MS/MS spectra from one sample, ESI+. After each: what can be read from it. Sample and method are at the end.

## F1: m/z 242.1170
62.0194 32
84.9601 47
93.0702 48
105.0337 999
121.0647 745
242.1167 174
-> Ion formula C15H16NO2+; adduct and structure open. Confidence 1.00. RT = 2.1 min.
Annotated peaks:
  m/z 93.0702 C7H9+
  m/z 105.0337 C7H5O+
  m/z 121.0647 C8H9O+
  m/z 242.1167 C15H16NO2+ (precursor)

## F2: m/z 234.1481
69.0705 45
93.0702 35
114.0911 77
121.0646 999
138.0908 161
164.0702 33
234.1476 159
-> Ion formula C14H20NO2+; adduct and structure open. Confidence 1.00. RT = 2.3 min.
Annotated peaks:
  m/z 69.0705 C5H9+
  m/z 114.0911 C6H12NO+
  m/z 121.0646 C8H9O+
  m/z 138.0908 C8H12NO+ (loss of C6H8O)
  m/z 234.1476 C14H20NO2+ (precursor)

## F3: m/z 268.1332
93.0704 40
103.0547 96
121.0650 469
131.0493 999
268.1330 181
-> Ion formula C17H18NO2+; adduct and structure open. Confidence 1.00. RT = 2.6 min.
Annotated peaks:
  m/z 103.0547 C8H7+
  m/z 121.0650 C8H9O+
  m/z 131.0493 C9H7O+
  m/z 268.1330 C17H18NO2+ (precursor)

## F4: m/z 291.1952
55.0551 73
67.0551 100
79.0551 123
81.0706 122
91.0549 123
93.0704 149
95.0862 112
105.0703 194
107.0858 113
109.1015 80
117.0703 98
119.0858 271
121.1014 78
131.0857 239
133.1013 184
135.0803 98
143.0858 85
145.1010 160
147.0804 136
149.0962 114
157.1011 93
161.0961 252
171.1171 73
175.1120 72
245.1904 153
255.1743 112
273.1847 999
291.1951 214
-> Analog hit: Prostaglandin A1 | CCCCCC(O)C=CC1C=CC(=O)C1CCCCCCC(=O)O | [M+H-H2O]+ | delta -28.0313 | -C2H4. That gives C18H27O3+. The formula is firmer than the structure. RT = 2.8 min.
Annotated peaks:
  m/z 55.0551 C4H7+
  m/z 67.0551 C5H7+
  m/z 79.0551 C6H7+
  m/z 81.0706 C6H9+
  m/z 91.0549 C7H7+
  m/z 93.0704 C7H9+
  m/z 95.0862 C7H11+
  m/z 105.0703 C8H9+
  m/z 107.0858 C8H11+
  m/z 109.1015 C8H13+
  m/z 117.0703 C9H9+
  m/z 119.0858 C9H11+
  m/z 131.0857 C10H11+
  m/z 133.1013 C10H13+
  m/z 135.0803 C9H11O+
  m/z 143.0858 C11H11+
  m/z 145.1010 C11H13+
  m/z 147.0804 C10H11O+
  m/z 157.1011 C12H13+
  m/z 161.0961 C11H13O+
  m/z 171.1171 C13H15+
  m/z 175.1120 C12H15O+
  m/z 245.1904 C17H25O+ (loss of CH2O2)
  m/z 255.1743 C18H23O+ (loss of 2 H2O)
  m/z 273.1847 C18H25O2+ (loss of H2O)
  m/z 291.1951 C18H27O3+ (precursor)

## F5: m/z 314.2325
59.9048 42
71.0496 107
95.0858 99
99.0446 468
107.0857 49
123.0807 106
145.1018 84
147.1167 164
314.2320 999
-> Ion formula C17H32NO4+; adduct and structure open. Confidence 0.96. RT = 2.9 min.
Annotated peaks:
  m/z 71.0496 C4H7O+
  m/z 95.0858 C7H11+
  m/z 99.0446 C5H7O2+
  m/z 107.0857 C8H11+
  m/z 123.0807 C8H11O+
  m/z 145.1018 C11H13+
  m/z 147.1167 C11H15+
  m/z 314.2320 C17H32NO4+ (precursor)

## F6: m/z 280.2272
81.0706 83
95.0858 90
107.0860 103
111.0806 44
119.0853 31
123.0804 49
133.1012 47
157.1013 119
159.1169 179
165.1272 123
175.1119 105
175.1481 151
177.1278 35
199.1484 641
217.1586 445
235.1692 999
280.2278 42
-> Ion formula C17H30NO2+; adduct and structure open. Confidence 0.98. RT = 3.0 min.
Annotated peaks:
  m/z 81.0706 C6H9+
  m/z 95.0858 C7H11+
  m/z 107.0860 C8H11+
  m/z 111.0806 C7H11O+
  m/z 123.0804 C8H11O+
  m/z 133.1012 C10H13+
  m/z 165.1272 C11H17O+
  m/z 175.1481 C13H19+
  m/z 199.1484 C15H19+ (loss of C2H11NO2)
  m/z 217.1586 C15H21O+ (loss of C2H9NO)
  m/z 235.1692 C15H23O2+ (loss of C2H7N)
  m/z 280.2278 C17H30NO2+ (precursor)

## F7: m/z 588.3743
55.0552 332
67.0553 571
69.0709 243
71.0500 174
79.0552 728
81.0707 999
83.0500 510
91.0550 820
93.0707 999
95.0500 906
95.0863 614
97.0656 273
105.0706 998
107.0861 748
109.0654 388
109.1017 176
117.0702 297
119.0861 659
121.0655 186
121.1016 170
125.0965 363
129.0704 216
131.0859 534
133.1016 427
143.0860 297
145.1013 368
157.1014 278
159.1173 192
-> Likely formula C30H50O10 ([M+NH4]+, ion C30H54NO10+). Confidence 0.94. RT = 3.1 min.
Annotated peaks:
  m/z 55.0552 C4H7+
  m/z 67.0553 C5H7+
  m/z 69.0709 C5H9+
  m/z 71.0500 C4H7O+
  m/z 79.0552 C6H7+
  m/z 81.0707 C6H9+
  m/z 83.0500 C5H7O+
  m/z 91.0550 C7H7+
  m/z 93.0707 C7H9+
  m/z 95.0500 C6H7O+
  m/z 95.0863 C7H11+
  m/z 97.0656 C6H9O+
  m/z 105.0706 C8H9+
  m/z 107.0861 C8H11+
  m/z 109.0654 C7H9O+
  m/z 109.1017 C8H13+
  m/z 117.0702 C9H9+
  m/z 119.0861 C9H11+
  m/z 121.0655 C8H9O+
  m/z 121.1016 C9H13+
  m/z 125.0965 C8H13O+
  m/z 129.0704 C10H9+
  m/z 131.0859 C10H11+
  m/z 133.1016 C10H13+
  m/z 143.0860 C11H11+
  m/z 145.1013 C11H13+
  m/z 157.1014 C12H13+
  m/z 159.1173 C12H15+

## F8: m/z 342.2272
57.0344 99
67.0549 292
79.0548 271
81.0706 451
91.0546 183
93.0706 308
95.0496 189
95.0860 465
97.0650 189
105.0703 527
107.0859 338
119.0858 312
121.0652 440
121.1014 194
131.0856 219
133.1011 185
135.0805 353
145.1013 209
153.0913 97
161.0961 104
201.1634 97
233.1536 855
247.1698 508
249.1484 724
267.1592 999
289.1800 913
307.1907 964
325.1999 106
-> Likely formula C18H28O5 ([M+NH4]+, ion C18H32NO5+). Confidence 0.99. RT = 3.2 min.
Annotated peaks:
  m/z 57.0344 C3H5O+
  m/z 67.0549 C5H7+
  m/z 79.0548 C6H7+
  m/z 81.0706 C6H9+
  m/z 91.0546 C7H7+
  m/z 93.0706 C7H9+
  m/z 95.0496 C6H7O+
  m/z 95.0860 C7H11+
  m/z 97.0650 C6H9O+
  m/z 105.0703 C8H9+
  m/z 107.0859 C8H11+
  m/z 119.0858 C9H11+
  m/z 121.0652 C8H9O+
  m/z 121.1014 C9H13+
  m/z 131.0856 C10H11+
  m/z 133.1011 C10H13+
  m/z 135.0805 C9H11O+
  m/z 145.1013 C11H13+
  m/z 153.0913 C9H13O2+
  m/z 161.0961 C11H13O+
  m/z 201.1634 C15H21+
  m/z 233.1536 C15H21O2+
  m/z 247.1698 C16H23O2+ (loss of C2H9NO3)
  m/z 249.1484 C15H21O3+ (loss of C3H11NO2)
  m/z 267.1592 C15H23O4+ (loss of C3H9NO)
  m/z 289.1800 C18H25O3+ (loss of 2 H2O + NH3)
  m/z 307.1907 C18H27O4+ (loss of H2O + NH3)
  m/z 325.1999 C18H29O5+ (loss of NH3)

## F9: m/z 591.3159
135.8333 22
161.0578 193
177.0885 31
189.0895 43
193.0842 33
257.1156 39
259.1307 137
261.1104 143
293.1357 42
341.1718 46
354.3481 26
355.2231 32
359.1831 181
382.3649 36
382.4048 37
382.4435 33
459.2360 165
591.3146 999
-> Likely formula C30H48O10 ([M+Na]+, ion C30H48NaO10+). Another ion of the same compound would help confirm this. Confidence 0.90. RT = 3.2 min.
Annotated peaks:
  m/z 161.0578 C8H10NaO2+
  m/z 177.0885 C9H14NaO2+
  m/z 189.0895 C10H14NaO2+
  m/z 193.0842 C9H14NaO3+
  m/z 257.1156 C14H18NaO3+
  m/z 259.1307 C14H20NaO3+
  m/z 261.1104 C13H18NaO4+
  m/z 293.1357 C14H22NaO5+
  m/z 341.1718 C19H26NaO4+
  m/z 355.2231 C21H32NaO3+
  m/z 359.1831 C19H28NaO5+
  m/z 459.2360 C24H36NaO7+
  m/z 591.3146 C30H48NaO10+ (precursor)

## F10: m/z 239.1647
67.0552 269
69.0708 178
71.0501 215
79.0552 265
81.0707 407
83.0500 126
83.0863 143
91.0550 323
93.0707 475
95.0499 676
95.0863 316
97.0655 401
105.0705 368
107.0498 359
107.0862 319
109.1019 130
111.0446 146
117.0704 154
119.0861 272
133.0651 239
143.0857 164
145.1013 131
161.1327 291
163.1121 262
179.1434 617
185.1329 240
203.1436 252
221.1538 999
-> Ion formula C14H23O3+; adduct and structure open. Confidence 0.99. RT = 3.3 min.
Annotated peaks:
  m/z 67.0552 C5H7+
  m/z 69.0708 C5H9+
  m/z 71.0501 C4H7O+
  m/z 79.0552 C6H7+
  m/z 81.0707 C6H9+
  m/z 83.0500 C5H7O+
  m/z 83.0863 C6H11+
  m/z 91.0550 C7H7+
  m/z 93.0707 C7H9+
  m/z 95.0499 C6H7O+
  m/z 95.0863 C7H11+
  m/z 97.0655 C6H9O+
  m/z 105.0705 C8H9+
  m/z 107.0498 C7H7O+
  m/z 107.0862 C8H11+
  m/z 109.1019 C8H13+
  m/z 111.0446 C6H7O2+
  m/z 117.0704 C9H9+
  m/z 119.0861 C9H11+
  m/z 143.0857 C11H11+ (loss of C3H12O3)
  m/z 145.1013 C11H13+ (loss of C3H10O3)
  m/z 161.1327 C12H17+ (loss of C2H6O3)
  m/z 163.1121 C11H15O+ (loss of C3H8O2)
  m/z 179.1434 C12H19O+ (loss of C2H4O2)
  m/z 185.1329 C14H17+ (loss of 3 H2O)
  m/z 203.1436 C14H19O+ (loss of 2 H2O)
  m/z 221.1538 C14H21O2+ (loss of H2O)

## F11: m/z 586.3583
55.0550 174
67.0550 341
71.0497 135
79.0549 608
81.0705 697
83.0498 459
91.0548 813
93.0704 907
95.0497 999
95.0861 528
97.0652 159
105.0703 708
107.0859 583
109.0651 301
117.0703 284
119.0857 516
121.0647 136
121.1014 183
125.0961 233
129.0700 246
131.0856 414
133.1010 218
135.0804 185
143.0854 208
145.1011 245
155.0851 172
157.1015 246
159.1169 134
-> Likely formula C30H48O10 ([M+NH4]+, ion C30H52NO10+). Confidence 0.96. RT = 3.3 min.
Annotated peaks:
  m/z 55.0550 C4H7+
  m/z 67.0550 C5H7+
  m/z 71.0497 C4H7O+
  m/z 79.0549 C6H7+
  m/z 81.0705 C6H9+
  m/z 83.0498 C5H7O+
  m/z 91.0548 C7H7+
  m/z 93.0704 C7H9+
  m/z 95.0497 C6H7O+
  m/z 95.0861 C7H11+
  m/z 97.0652 C6H9O+
  m/z 105.0703 C8H9+
  m/z 107.0859 C8H11+
  m/z 109.0651 C7H9O+
  m/z 117.0703 C9H9+
  m/z 119.0857 C9H11+
  m/z 121.0647 C8H9O+
  m/z 121.1014 C9H13+
  m/z 125.0961 C8H13O+
  m/z 129.0700 C10H9+
  m/z 131.0856 C10H11+
  m/z 133.1010 C10H13+
  m/z 135.0804 C9H11O+
  m/z 143.0854 C11H11+
  m/z 145.1011 C11H13+
  m/z 155.0851 C12H11+
  m/z 157.1015 C12H13+
  m/z 159.1169 C12H15+

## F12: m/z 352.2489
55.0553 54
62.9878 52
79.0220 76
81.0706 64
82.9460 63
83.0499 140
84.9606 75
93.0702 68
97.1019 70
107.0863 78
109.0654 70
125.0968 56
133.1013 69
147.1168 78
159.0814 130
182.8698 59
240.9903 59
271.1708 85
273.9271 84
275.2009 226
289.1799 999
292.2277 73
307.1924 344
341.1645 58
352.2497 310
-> Ion formula C20H34NO4+; adduct and structure open. Confidence 0.94. RT = 3.4 min.
Annotated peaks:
  m/z 55.0553 C4H7+
  m/z 81.0706 C6H9+
  m/z 83.0499 C5H7O+
  m/z 93.0702 C7H9+
  m/z 97.1019 C7H13+
  m/z 107.0863 C8H11+
  m/z 109.0654 C7H9O+
  m/z 125.0968 C8H13O+
  m/z 133.1013 C10H13+
  m/z 147.1168 C11H15+
  m/z 159.0814 C11H11O+
  m/z 271.1708 C18H23O2+ (loss of C2H11NO2)
  m/z 275.2009 C18H27O2+ (loss of C2H7NO2)
  m/z 289.1799 C18H25O3+ (loss of C2H9NO)
  m/z 292.2277 C18H30NO2+ (loss of C2H4O2)
  m/z 307.1924 C18H27O4+ (loss of C2H7N)
  m/z 352.2497 C20H34NO4+ (precursor)

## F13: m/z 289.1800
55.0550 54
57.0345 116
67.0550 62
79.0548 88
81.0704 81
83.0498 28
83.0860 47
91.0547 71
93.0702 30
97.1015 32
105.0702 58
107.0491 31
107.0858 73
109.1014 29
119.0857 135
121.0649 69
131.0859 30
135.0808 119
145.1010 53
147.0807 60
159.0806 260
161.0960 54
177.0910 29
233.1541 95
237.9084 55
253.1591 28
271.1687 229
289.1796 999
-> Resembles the [M+H-H2O]+ spectrum of FA 18:4;O (m/z 275.2006); the precursor differs by +O -H2. That gives C18H25O3+. The formula is firmer than the structure. Possibly an in-source product of F12. RT = 3.4 min.
Annotated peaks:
  m/z 55.0550 C4H7+
  m/z 57.0345 C3H5O+
  m/z 67.0550 C5H7+
  m/z 79.0548 C6H7+
  m/z 81.0704 C6H9+
  m/z 83.0498 C5H7O+
  m/z 83.0860 C6H11+
  m/z 91.0547 C7H7+
  m/z 93.0702 C7H9+
  m/z 97.1015 C7H13+
  m/z 105.0702 C8H9+
  m/z 107.0491 C7H7O+
  m/z 107.0858 C8H11+
  m/z 109.1014 C8H13+
  m/z 119.0857 C9H11+
  m/z 121.0649 C8H9O+
  m/z 131.0859 C10H11+
  m/z 135.0808 C9H11O+
  m/z 145.1010 C11H13+
  m/z 147.0807 C10H11O+
  m/z 159.0806 C11H11O+
  m/z 161.0960 C11H13O+
  m/z 177.0910 C11H13O2+
  m/z 233.1541 C15H21O2+ (loss of C3H4O)
  m/z 271.1687 C18H23O2+ (loss of H2O)
  m/z 289.1796 C18H25O3+ (precursor)

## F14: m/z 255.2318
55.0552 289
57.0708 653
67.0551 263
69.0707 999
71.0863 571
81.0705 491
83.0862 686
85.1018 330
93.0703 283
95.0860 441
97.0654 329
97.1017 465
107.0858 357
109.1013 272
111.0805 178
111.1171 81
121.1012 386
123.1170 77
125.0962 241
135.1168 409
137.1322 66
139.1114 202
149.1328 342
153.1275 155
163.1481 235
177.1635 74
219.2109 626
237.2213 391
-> Ion formula C16H31O2+; adduct and structure open. Likely class: Fatty Acyls. Confidence 1.00. RT = 3.6 min.
Annotated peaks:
  m/z 55.0552 C4H7+
  m/z 57.0708 C4H9+
  m/z 67.0551 C5H7+
  m/z 69.0707 C5H9+
  m/z 71.0863 C5H11+
  m/z 81.0705 C6H9+
  m/z 83.0862 C6H11+
  m/z 85.1018 C6H13+
  m/z 93.0703 C7H9+
  m/z 95.0860 C7H11+
  m/z 97.0654 C6H9O+
  m/z 97.1017 C7H13+
  m/z 107.0858 C8H11+
  m/z 109.1013 C8H13+
  m/z 111.0805 C7H11O+
  m/z 111.1171 C8H15+
  m/z 121.1012 C9H13+
  m/z 123.1170 C9H15+
  m/z 125.0962 C8H13O+
  m/z 135.1168 C10H15+
  m/z 137.1322 C10H17+
  m/z 139.1114 C9H15O+
  m/z 153.1275 C10H17O+
  m/z 177.1635 C13H21+ (loss of C3H10O2)
  m/z 219.2109 C16H27+ (loss of 2 H2O)
  m/z 237.2213 C16H29O+ (loss of H2O)

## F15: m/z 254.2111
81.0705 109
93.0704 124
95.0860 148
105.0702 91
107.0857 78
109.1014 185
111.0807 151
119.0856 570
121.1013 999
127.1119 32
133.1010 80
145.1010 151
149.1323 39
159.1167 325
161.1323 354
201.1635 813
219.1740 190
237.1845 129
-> Ion formula C15H28NO2+; adduct and structure open. Confidence 1.00. RT = 3.7 min.
Annotated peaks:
  m/z 81.0705 C6H9+
  m/z 93.0704 C7H9+
  m/z 95.0860 C7H11+
  m/z 105.0702 C8H9+
  m/z 107.0857 C8H11+
  m/z 109.1014 C8H13+
  m/z 111.0807 C7H11O+
  m/z 119.0856 C9H11+
  m/z 121.1013 C9H13+
  m/z 133.1010 C10H13+
  m/z 159.1167 C12H15+ (loss of C3H13NO2)
  m/z 161.1323 C12H17+ (loss of C3H11NO2)
  m/z 201.1635 C15H21+ (loss of 2 H2O + NH3)
  m/z 219.1740 C15H23O+ (loss of H2O + NH3)
  m/z 237.1845 C15H25O2+ (loss of NH3)

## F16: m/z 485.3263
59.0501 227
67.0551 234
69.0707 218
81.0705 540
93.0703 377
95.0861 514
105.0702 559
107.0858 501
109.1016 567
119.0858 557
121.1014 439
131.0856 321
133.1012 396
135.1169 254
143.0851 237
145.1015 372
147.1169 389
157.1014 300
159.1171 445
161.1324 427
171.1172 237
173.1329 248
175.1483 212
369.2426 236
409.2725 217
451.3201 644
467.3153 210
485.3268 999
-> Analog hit: alisol A 24-acetate | CC(=O)OC(C(O)CC(C)C1=C2CC(O)C3C4(C)CCC(=O)C(C)(C)C4CCC3(C)C2(C)CC1)C(C)(C)O | [M+H-H2O]+ | delta -30.0470 | -C2H6. Ion formula C30H45O5+. The formula is firmer than the structure. RT = 3.8 min.
Annotated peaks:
  m/z 59.0501 C3H7O+
  m/z 67.0551 C5H7+
  m/z 69.0707 C5H9+
  m/z 81.0705 C6H9+
  m/z 93.0703 C7H9+
  m/z 95.0861 C7H11+
  m/z 105.0702 C8H9+
  m/z 107.0858 C8H11+
  m/z 109.1016 C8H13+
  m/z 119.0858 C9H11+
  m/z 121.1014 C9H13+
  m/z 131.0856 C10H11+
  m/z 133.1012 C10H13+
  m/z 135.1169 C10H15+
  m/z 143.0851 C11H11+
  m/z 145.1015 C11H13+
  m/z 147.1169 C11H15+
  m/z 157.1014 C12H13+
  m/z 159.1171 C12H15+
  m/z 161.1324 C12H17+
  m/z 171.1172 C13H15+
  m/z 173.1329 C13H17+
  m/z 175.1483 C13H19+
  m/z 485.3268 C30H45O5+ (precursor)

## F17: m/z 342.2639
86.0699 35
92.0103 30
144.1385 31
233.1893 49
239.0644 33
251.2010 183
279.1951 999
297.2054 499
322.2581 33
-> Ion formula C19H36NO4+; adduct and structure open. Confidence 0.99. RT = 3.8 min.
Annotated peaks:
  m/z 233.1893 C16H25O+
  m/z 251.2010 C16H27O2+ (loss of C3H9NO2)
  m/z 279.1951 C17H27O3+ (loss of C2H9NO)
  m/z 297.2054 C17H29O4+ (loss of C2H7N)

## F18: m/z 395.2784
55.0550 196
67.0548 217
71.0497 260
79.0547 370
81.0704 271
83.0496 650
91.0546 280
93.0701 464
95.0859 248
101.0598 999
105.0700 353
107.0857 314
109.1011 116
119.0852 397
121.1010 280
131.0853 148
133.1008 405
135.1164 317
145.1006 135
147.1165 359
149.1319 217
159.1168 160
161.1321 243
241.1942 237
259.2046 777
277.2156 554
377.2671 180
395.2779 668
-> Ion formula C23H39O5+; adduct and structure open. Confidence 0.99. RT = 3.9 min.
Annotated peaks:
  m/z 55.0550 C4H7+
  m/z 67.0548 C5H7+
  m/z 71.0497 C4H7O+
  m/z 79.0547 C6H7+
  m/z 81.0704 C6H9+
  m/z 83.0496 C5H7O+
  m/z 91.0546 C7H7+
  m/z 93.0701 C7H9+
  m/z 95.0859 C7H11+
  m/z 101.0598 C5H9O2+
  m/z 105.0700 C8H9+
  m/z 107.0857 C8H11+
  m/z 109.1011 C8H13+
  m/z 119.0852 C9H11+
  m/z 121.1010 C9H13+
  m/z 131.0853 C10H11+
  m/z 133.1008 C10H13+
  m/z 135.1164 C10H15+
  m/z 145.1006 C11H13+
  m/z 147.1165 C11H15+
  m/z 149.1319 C11H17+
  m/z 159.1168 C12H15+
  m/z 161.1321 C12H17+
  m/z 259.2046 C18H27O+
  m/z 277.2156 C18H29O2+
  m/z 377.2671 C23H37O4+ (loss of H2O)
  m/z 395.2779 C23H39O5+ (precursor)

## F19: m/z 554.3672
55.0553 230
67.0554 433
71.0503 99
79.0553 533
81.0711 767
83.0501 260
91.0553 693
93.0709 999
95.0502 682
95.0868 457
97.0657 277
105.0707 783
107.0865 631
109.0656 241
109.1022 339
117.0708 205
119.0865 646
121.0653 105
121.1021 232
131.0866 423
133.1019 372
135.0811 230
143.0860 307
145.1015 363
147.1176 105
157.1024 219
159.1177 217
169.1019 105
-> Likely formula C30H48O8 ([M+NH4]+, ion C30H52NO8+). Confidence 0.98. RT = 3.9 min.
Annotated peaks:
  m/z 55.0553 C4H7+
  m/z 67.0554 C5H7+
  m/z 71.0503 C4H7O+
  m/z 79.0553 C6H7+
  m/z 81.0711 C6H9+
  m/z 83.0501 C5H7O+
  m/z 91.0553 C7H7+
  m/z 93.0709 C7H9+
  m/z 95.0502 C6H7O+
  m/z 97.0657 C6H9O+
  m/z 105.0707 C8H9+
  m/z 107.0865 C8H11+
  m/z 109.0656 C7H9O+
  m/z 109.1022 C8H13+
  m/z 117.0708 C9H9+
  m/z 119.0865 C9H11+
  m/z 121.0653 C8H9O+
  m/z 121.1021 C9H13+
  m/z 131.0866 C10H11+
  m/z 133.1019 C10H13+
  m/z 135.0811 C9H11O+
  m/z 143.0860 C11H11+
  m/z 145.1015 C11H13+
  m/z 147.1176 C11H15+
  m/z 157.1024 C12H13+
  m/z 159.1177 C12H15+
  m/z 169.1019 C13H13+
Structure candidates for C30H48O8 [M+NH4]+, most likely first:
  8% Pladienolide B, CCC(O)C(C)C1OC1CC(C)C=CC=C(C)C1OC(=O)CC(O)CCC(C)(O)C(OC(C)=O)C=CC1C
  6% CCC(O)C(C)C1OC1CC(C)(O)C=CC=C(C)C1OC(=O)CC(O)CCC(C)C(OC(C)=O)C=CC1C
  86% something else

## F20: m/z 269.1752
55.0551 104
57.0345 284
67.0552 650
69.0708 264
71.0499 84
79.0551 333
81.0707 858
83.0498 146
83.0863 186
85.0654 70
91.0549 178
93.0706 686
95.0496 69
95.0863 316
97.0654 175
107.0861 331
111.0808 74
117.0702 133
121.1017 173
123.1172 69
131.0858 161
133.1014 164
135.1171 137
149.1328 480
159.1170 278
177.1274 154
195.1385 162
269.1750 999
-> Ion formula C15H25O4+; adduct and structure open. Confidence 1.00. RT = 4.0 min.
Annotated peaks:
  m/z 55.0551 C4H7+
  m/z 57.0345 C3H5O+
  m/z 67.0552 C5H7+
  m/z 69.0708 C5H9+
  m/z 71.0499 C4H7O+
  m/z 79.0551 C6H7+
  m/z 81.0707 C6H9+
  m/z 83.0498 C5H7O+
  m/z 83.0863 C6H11+
  m/z 85.0654 C5H9O+
  m/z 91.0549 C7H7+
  m/z 93.0706 C7H9+
  m/z 95.0496 C6H7O+
  m/z 95.0863 C7H11+
  m/z 97.0654 C6H9O+
  m/z 107.0861 C8H11+
  m/z 111.0808 C7H11O+
  m/z 117.0702 C9H9+
  m/z 121.1017 C9H13+
  m/z 123.1172 C9H15+
  m/z 131.0858 C10H11+
  m/z 133.1014 C10H13+
  m/z 135.1171 C10H15+
  m/z 149.1328 C11H17+
  m/z 159.1170 C12H15+
  m/z 177.1274 C12H17O+ (loss of C3H8O3)
  m/z 195.1385 C12H19O2+ (loss of C3H6O2)
  m/z 269.1750 C15H25O4+ (precursor)

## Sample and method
Species: Persicaria chinensis
Instrument: Q Exactive
Study design: A toy ecometabolomics dataset of leaf extracts from many tropical plant species, each species sampled once or twice. It was built for a workshop on synthesising plant metabolomics with biodiversity and ecology. There is no treatment contrast.
Preparation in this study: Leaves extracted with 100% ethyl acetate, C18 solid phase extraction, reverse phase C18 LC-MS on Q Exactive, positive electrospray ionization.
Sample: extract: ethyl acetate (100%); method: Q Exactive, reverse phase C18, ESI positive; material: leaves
Study: sdiv ecometabolomics toydataset
